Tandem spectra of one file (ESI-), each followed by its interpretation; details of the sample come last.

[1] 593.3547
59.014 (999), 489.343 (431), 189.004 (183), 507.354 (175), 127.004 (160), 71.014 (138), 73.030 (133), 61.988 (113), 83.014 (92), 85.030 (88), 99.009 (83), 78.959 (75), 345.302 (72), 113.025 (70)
Ion formula C29H53O12-; adduct and structure open. Estimated probability 0.96. Energy setting: 27.5.
Assigned peaks: 507.354: C26H51O9- loss of C3H2O3; 489.343: C26H49O8-; 345.302: C20H41O4-; 189.004: C6H5O7-; 127.004: C5H3O4-; 113.025: C5H5O3-; 99.009: C4H3O3-; 85.030: C4H5O2-; 83.014: C4H3O2-; 73.030: C3H5O2-; 71.014: C3H3O2-; 59.014: C2H3O2-

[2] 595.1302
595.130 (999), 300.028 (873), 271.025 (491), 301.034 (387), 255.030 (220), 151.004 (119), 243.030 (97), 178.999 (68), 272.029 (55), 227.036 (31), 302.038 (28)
C26H27O16-; most likely C26H28O16 as [M-H]-. No structure assigned. Class: Flavonoids. Estimated probability 0.99. Energy setting: 27.5.
Candidates for C26H28O16 [M-H]-, with the chance of each: 0.20 Quercetin 3-sambubioside, O=c1c(OC2OC(CO)C(O)C(O)C2OC2OCC(O)C(O)C2O)c(-c2ccc(O)c(O)c2)oc2cc(O)cc(O)c12; 0.10 O=c1c(OC2OC(CO)C(O)C(O)C2OC2OC(CO)C(O)C2O)c(-c2ccc(O)c(O)c2)oc2cc(O)cc(O)c12; 0.04 O=c1c(OC2OC(CO)C(O)C2OC2OC(CO)C(O)C(O)C2O)c(-c2ccc(O)c(O)c2)oc2cc(O)cc(O)c12; 0.66 something else
Assigned peaks: 595.130: C26H27O16- (precursor); 300.028: C15H8O7-•; 243.030: C13H7O5-

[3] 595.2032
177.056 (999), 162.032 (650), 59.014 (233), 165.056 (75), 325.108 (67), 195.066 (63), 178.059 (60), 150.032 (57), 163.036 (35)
C28H35O14-; most likely C26H32O12 as [M+CH3COO]-. No structure assigned. Estimated probability 0.95. Energy setting: 27.5.
Candidates for C26H32O12 [M+CH3COO]-, with the chance of each: 0.13 COc1cc(C=CC=O)ccc1OC(CO)C(O)c1ccc(OC2OC(CO)C(O)C(O)C2O)c(OC)c1 (in silico); 0.87 something else
Assigned peaks: 325.108: C19H17O5-; 195.066: C10H11O4-; 177.056: C10H9O3-; 165.056: C9H9O3-; 162.032: C9H6O3-•; 59.014: C2H3O2-

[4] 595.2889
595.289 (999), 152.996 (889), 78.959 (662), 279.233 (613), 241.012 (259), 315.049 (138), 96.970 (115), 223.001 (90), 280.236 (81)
Level 3: LPI 18:2 | C27H49O12P | [M-H]-. Energy setting: 27.5.
Assigned peaks: 595.289: C27H48O12P- (precursor); 315.049: C9H16O10P-; 279.233: C18H31O2-; 241.012: C6H10O8P-; 223.001: C6H8O7P-; 152.996: C3H6O5P-; 96.970: H2O4P-; 78.959: O3P-

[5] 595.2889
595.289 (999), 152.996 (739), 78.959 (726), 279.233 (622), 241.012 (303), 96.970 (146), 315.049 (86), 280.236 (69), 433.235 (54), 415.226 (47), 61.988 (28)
Fragments are those of a lysophosphatidylinositol. Mass fits LPI 18:2, C27H49O12P, as [M-H]-. Energy setting: 27.5.
Assigned peaks: 595.289: C27H48O12P- (precursor); 433.235: C21H38O7P-; 415.226: C21H36O6P-; 315.049: C9H16O10P-; 279.233: C18H31O2-; 241.012: C6H10O8P-; 152.996: C3H6O5P-; 96.970: H2O4P-; 78.959: O3P-

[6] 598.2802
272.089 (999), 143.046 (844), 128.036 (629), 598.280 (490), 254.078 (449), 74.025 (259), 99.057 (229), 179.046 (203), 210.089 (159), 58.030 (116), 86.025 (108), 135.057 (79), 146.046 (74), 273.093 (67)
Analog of 14,15-LTC4 (LMFA03020031) (CCCCCC(O)C(C=CC=CC=CCC=CCCCC(=O)O)SCC(N=C(O)CCC(N)C(=O)O)C(O)=NCC(=O)O); mass difference -26.0157, -C2H2. Ion C28H44N3O9S-, neutral C28H45N3O9S. Reads as C2H2 fewer. Energy setting: 27.5.
Assigned peaks: 598.280: C28H44N3O9S- (precursor); 272.089: C10H14N3O6-; 254.078: C10H12N3O5-; 210.089: C9H12N3O3-; 179.046: C8H7N2O3-; 146.046: C5H8NO4-; 143.046: C5H7N2O3-; 135.057: C7H7N2O-; 128.036: C5H6NO3-; 99.057: C4H7N2O-; 86.025: C3H4NO2-; 74.025: C2H4NO2-; 58.030: C2H4NO-

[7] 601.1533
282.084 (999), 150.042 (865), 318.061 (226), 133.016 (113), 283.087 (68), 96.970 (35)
No confident match or formula. Energy setting: 27.5.

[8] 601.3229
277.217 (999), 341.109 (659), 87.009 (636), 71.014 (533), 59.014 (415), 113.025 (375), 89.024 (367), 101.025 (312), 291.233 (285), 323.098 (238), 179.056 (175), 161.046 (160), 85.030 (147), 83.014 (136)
Ion formula C30H49O12-; adduct and structure open. Estimated probability 0.98. Energy setting: 27.5.
Assigned peaks: 341.109: C12H21O11-; 323.098: C12H19O10-; 291.233: C19H31O2-; 277.217: C18H29O2-; 179.056: C6H11O6-; 161.046: C6H9O5-; 113.025: C5H5O3-; 101.025: C4H5O3-; 89.024: C3H5O3-; 87.009: C3H3O3-; 85.030: C4H5O2-; 83.014: C4H3O2-; 71.014: C3H3O2-; 59.014: C2H3O2-

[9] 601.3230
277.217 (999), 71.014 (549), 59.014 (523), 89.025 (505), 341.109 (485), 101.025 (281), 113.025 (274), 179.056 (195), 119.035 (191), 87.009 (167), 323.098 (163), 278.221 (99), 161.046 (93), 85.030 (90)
C30H49O12-; most likely C30H50O12 as [M-H]-. No structure assigned. Estimated probability 0.98. Energy setting: 27.5.
Candidates for C30H50O12 [M-H]-, with the chance of each: 0.11 CCC=CCC=CCC=CCCCCCCCC(=O)OCC1OC(OC2(CO)OC(CO)C(O)C2O)C(O)C(O)C1O; 0.04 CCC=CCC=CCC=CCCCCCCCC(=O)OCC1OC(CO)(OC2OC(CO)C(O)C(O)C2O)C(O)C1O; 0.85 something else
Assigned peaks: 341.109: C12H21O11-; 323.098: C12H19O10-; 277.217: C18H29O2-; 179.056: C6H11O6-; 161.046: C6H9O5-; 119.035: C4H7O4-; 113.025: C5H5O3-; 101.025: C4H5O3-; 89.025: C3H5O3-; 87.009: C3H3O3-; 85.030: C4H5O2-; 71.014: C3H3O2-; 59.014: C2H3O2-

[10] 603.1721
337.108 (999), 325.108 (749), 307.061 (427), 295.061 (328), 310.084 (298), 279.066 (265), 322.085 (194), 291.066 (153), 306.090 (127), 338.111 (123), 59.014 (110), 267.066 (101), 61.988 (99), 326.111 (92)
C29H31O14-; most likely C29H32O14 as [M-H]-. No structure assigned. Estimated probability 0.93. Energy setting: 27.5.
Assigned peaks: 337.108: C20H17O5-; 325.108: C19H17O5-; 322.085: C19H14O5-•; 310.084: C18H14O5-•; 307.061: C18H11O5-; 306.090: C19H14O4-•; 295.061: C17H11O5-; 291.066: C18H11O4-; 279.066: C17H11O4-; 267.066: C16H11O4-; 59.014: C2H3O2-

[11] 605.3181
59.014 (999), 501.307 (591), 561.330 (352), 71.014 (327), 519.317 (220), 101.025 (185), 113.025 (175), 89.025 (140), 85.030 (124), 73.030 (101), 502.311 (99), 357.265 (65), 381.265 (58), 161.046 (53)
C29H49O13-; most likely C29H50O13 as [M-H]-. No structure assigned. Estimated probability 0.92. Energy setting: 27.5.
Assigned peaks: 561.330: C28H49O11- loss of CO2; 519.317: C26H47O10- loss of C3H2O3; 501.307: C26H45O9-; 381.265: C22H37O5-; 357.265: C20H37O5-; 161.046: C6H9O5-; 113.025: C5H5O3-; 101.025: C4H5O3-; 89.025: C3H5O3-; 85.030: C4H5O2-; 73.030: C3H5O2-; 71.014: C3H3O2-; 59.014: C2H3O2-

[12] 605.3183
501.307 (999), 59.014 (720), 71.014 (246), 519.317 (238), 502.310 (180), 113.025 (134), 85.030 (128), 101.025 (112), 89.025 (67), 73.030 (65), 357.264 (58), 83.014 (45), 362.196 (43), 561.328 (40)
C29H49O13-; most likely C29H50O13 as [M-H]-. No structure assigned. Estimated probability 0.92. Energy setting: 27.5.
Assigned peaks: 561.328: C28H49O11- loss of CO2; 519.317: C26H47O10- loss of C3H2O3; 501.307: C26H45O9-; 357.264: C20H37O5-; 113.025: C5H5O3-; 101.025: C4H5O3-; 89.025: C3H5O3-; 85.030: C4H5O2-; 83.014: C4H3O2-; 73.030: C3H5O2-; 71.014: C3H3O2-; 59.014: C2H3O2-

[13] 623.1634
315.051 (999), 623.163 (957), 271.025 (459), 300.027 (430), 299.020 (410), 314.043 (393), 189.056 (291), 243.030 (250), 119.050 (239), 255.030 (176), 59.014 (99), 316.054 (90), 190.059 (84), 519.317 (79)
Formula C28H32O16, ion [M-H]-. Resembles isorhamnetin-3-O-rutinoside (COc1cc(-c2oc3cc(O)cc(O)c3c(=O)c2OC2OC(COC3OC(C)C(O)C(O)C3O)C(O)C(O)C2O)ccc1O) but not peak for peak; possibly an isomer. Alternative with the same formula: COc1cc(-c2oc3cc(O)cc(O)c3c(=O)c2OCC2OC(OC3OC(C)C(O)C(O)C3O)C(O)C(O)C2O)ccc1O. Belongs to Flavonoids. Energy setting: 27.5.
Assigned peaks: 623.163: C28H31O16- (precursor); 315.051: C16H11O7-; 314.043: C16H10O7-•; 300.027: C15H8O7-•; 243.030: C13H7O5-

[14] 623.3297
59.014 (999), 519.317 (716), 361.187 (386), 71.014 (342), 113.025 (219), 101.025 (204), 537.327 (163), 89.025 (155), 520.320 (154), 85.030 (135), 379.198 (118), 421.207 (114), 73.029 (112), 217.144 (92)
C29H51O14-; most likely C29H52O14 as [M-H]-. No structure assigned. Estimated probability 0.92. Energy setting: 27.5.
Assigned peaks: 537.327: C26H49O11- loss of C3H2O3; 519.317: C26H47O10-; 421.207: C19H33O10-; 379.198: C17H31O9-; 361.187: C17H29O8-; 217.144: C11H21O4-; 113.025: C5H5O3-; 101.025: C4H5O3-; 89.025: C3H5O3-; 85.030: C4H5O2-; 73.029: C3H5O2-; 71.014: C3H3O2-; 59.014: C2H3O2-

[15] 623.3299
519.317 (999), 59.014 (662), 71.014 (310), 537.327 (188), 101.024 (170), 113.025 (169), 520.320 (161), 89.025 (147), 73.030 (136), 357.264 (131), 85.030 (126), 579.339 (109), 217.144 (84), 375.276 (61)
C29H51O14-; most likely C29H52O14 as [M-H]-. No structure assigned. Estimated probability 0.94. Energy setting: 27.5.
Assigned peaks: 579.339: C28H51O12- loss of CO2; 537.327: C26H49O11- loss of C3H2O3; 519.317: C26H47O10-; 375.276: C20H39O6-; 357.264: C20H37O5-; 217.144: C11H21O4-; 113.025: C5H5O3-; 101.024: C4H5O3-; 89.025: C3H5O3-; 85.030: C4H5O2-; 73.030: C3H5O2-; 71.014: C3H3O2-; 59.014: C2H3O2-

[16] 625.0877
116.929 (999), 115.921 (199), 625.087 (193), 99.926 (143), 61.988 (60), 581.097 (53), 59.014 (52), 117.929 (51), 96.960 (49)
Unknown. Energy setting: 27.5.

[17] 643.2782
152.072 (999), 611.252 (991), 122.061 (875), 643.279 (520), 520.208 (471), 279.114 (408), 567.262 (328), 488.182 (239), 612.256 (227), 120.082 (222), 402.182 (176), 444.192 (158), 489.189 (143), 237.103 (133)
C35H39N4O8-; most likely C35H40N4O8 as [M-H]-. No structure assigned. Class: Tetrapyrroles and derivatives. Estimated probability 1.00. Energy setting: 27.5.
Candidates for C35H40N4O8 [M-H]-, with the chance of each: 0.29 C=CC1=C(C)C(Cc2[nH]c(C3c4[nH]c(Cc5[nH]c(C=O)c(C)c5CCO)c(C)c4C(=O)C3C(=O)OC)c(CCC(=O)O)c2C)NC1=O; 0.71 something else
Assigned peaks: 643.279: C35H39N4O8- (precursor); 611.252: C34H35N4O7- loss of CH4O; 567.262: C33H35N4O5- loss of C2H4O3; 520.208: C28H30N3O7-; 488.182: C27H26N3O6-; 444.192: C26H26N3O4-; 402.182: C24H24N3O3-; 279.114: C17H15N2O2-; 237.103: C15H13N2O-; 152.072: C8H10NO2-; 122.061: C7H8NO-; 120.082: C8H10N-

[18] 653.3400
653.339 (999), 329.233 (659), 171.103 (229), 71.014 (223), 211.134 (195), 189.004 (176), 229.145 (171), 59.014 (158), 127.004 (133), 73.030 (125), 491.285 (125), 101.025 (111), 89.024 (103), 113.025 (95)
C30H53O15-; most likely C30H54O15 as [M-H]-. No structure assigned. Estimated probability 0.94. Energy setting: 27.5.
Assigned peaks: 653.339: C30H53O15- (precursor); 491.285: C24H43O10-; 329.233: C18H33O5-; 229.145: C12H21O4-; 211.134: C12H19O3-; 189.004: C6H5O7-; 171.103: C9H15O3-; 127.004: C5H3O4-; 113.025: C5H5O3-; 101.025: C4H5O3-; 89.024: C3H5O3-; 73.030: C3H5O2-; 71.014: C3H3O2-; 59.014: C2H3O2-

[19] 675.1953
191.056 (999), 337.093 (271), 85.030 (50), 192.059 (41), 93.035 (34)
Ion formula C32H35O16-; adduct and structure open. Estimated probability 0.99. Energy setting: 27.5.
Assigned peaks: 337.093: C16H17O8-; 191.056: C7H11O6-; 85.030: C4H5O2-

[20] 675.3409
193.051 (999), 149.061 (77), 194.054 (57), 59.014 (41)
No annotation. Energy setting: 27.5.

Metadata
Source given for the study: Coriandrum sativum
Mass spectrometer: Q Exactive
Study: Reference metabolome of Coriandrum sativum, several tissues, redundant spectra removed
